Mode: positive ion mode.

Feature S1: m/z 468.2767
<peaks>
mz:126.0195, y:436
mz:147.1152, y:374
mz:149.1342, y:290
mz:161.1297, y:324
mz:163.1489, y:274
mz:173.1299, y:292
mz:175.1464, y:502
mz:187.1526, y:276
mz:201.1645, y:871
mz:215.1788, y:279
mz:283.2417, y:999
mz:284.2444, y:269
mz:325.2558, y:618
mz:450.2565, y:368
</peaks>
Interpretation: The ion is C25H42NO5S+. Class: Steroids and steroid derivatives. Confidence 1.00. Retention 256 s.
Peaks:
325.2558 = C20H37OS+ (loss of C5H5NO4)
283.2417 = C21H31+ (loss of C4H11NO5S)
215.1788 = C16H23+
201.1645 = C15H21+
187.1526 = C11H23S+
175.1464 = C13H19+
163.1489 = C12H19+
147.1152 = C11H15+
126.0195 = C5H4NO3+

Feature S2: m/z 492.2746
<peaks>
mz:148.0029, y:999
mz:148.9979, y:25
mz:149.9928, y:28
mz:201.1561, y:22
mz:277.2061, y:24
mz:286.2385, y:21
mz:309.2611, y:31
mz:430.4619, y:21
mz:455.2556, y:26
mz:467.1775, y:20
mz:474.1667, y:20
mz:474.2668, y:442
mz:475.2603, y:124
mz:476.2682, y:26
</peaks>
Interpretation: Likely formula C25H43NO5S ([M+Na]+, ion C25H43NNaO5S+). Class: Steroids and steroid derivatives. Confidence 0.93. Retention 297 s.
Chance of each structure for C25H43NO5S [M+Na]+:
CC(CC(=O)NCCS(=O)(=O)O)C1CCC2C3CCC4CC(O)CCC4(C)C3CCC12C (in silico) 0.11
CC12CCC3C(CCC4CC(O)CCC43C)C1CCC2CCCC(=O)NCCS(=O)(=O)O 0.09
CC12CCC3C(C(O)CC4CCCCC43C)C1CCC2CCCC(=O)NCCS(=O)(=O)O 0.07
CC(CCC(=O)NCCS(=O)(=O)O)C1CCC2C1CCC1C2CCC2CC(O)CCC21C (in silico) 0.03
not listed 0.70
Peaks:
474.2668 = C25H41NNaO4S+ (loss of H2O)

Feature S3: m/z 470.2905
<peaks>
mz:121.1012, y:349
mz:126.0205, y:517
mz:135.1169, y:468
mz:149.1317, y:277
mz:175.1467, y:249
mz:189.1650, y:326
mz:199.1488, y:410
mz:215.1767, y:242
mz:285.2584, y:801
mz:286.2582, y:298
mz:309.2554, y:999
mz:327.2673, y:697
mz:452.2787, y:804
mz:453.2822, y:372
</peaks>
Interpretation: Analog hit: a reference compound | CC(CCC(=O)NCCS(=O)(=O)O)C1CCC2C3CCC4CCCCC4(C)C3CC(O)C12C | [M+H]+ | delta -14.0157 | -CH2. Ion C25H44NO5S+, neutral C25H43NO5S. Reads as one CH2 fewer (demethylated form or lower homolog). The scaffold is a hypothesis. Retention 295 s.
Peaks:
452.2787 = C25H42NO4S+ (loss of H2O)
327.2673 = C23H35O+ (loss of C2H9NO4S)
309.2554 = C23H33+ (loss of C2H11NO5S)
199.1488 = C15H19+
175.1467 = C13H19+
149.1317 = C11H17+
135.1169 = C10H15+
126.0205 = C2H8NO3S+
121.1012 = C9H13+

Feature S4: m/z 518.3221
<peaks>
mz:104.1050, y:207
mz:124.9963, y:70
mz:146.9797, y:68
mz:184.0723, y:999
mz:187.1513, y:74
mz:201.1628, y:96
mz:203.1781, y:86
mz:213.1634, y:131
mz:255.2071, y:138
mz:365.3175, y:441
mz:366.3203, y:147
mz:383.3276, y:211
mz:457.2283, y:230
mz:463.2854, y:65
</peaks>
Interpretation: The ion is C26H49NO7P+. Confidence 0.95. Retention 334 s.
Peaks:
365.3175 = C20H46O3P+ (loss of C6H3NO4)
213.1634 = C16H21+
203.1781 = C15H23+
201.1628 = C15H21+
184.0723 = C5H15NO4P+

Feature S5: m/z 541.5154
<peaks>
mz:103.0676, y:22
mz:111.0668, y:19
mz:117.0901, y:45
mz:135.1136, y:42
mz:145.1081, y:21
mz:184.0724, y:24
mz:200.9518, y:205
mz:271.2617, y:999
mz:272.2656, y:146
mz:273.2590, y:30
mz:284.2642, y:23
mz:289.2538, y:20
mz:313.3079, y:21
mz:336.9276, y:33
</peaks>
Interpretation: The ion is C34H69O4+. Confidence 0.94. Retention 499 s.
Peaks:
271.2617 = C17H35O2+
117.0901 = C6H13O2+

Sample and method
Source given for the study: animalia
Mass spectrometer: maXis
Preparation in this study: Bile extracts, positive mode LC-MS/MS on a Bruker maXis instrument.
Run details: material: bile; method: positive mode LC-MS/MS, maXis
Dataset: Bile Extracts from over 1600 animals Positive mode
Tags: Bile Acids, Animals, Bile Salts
MassIVE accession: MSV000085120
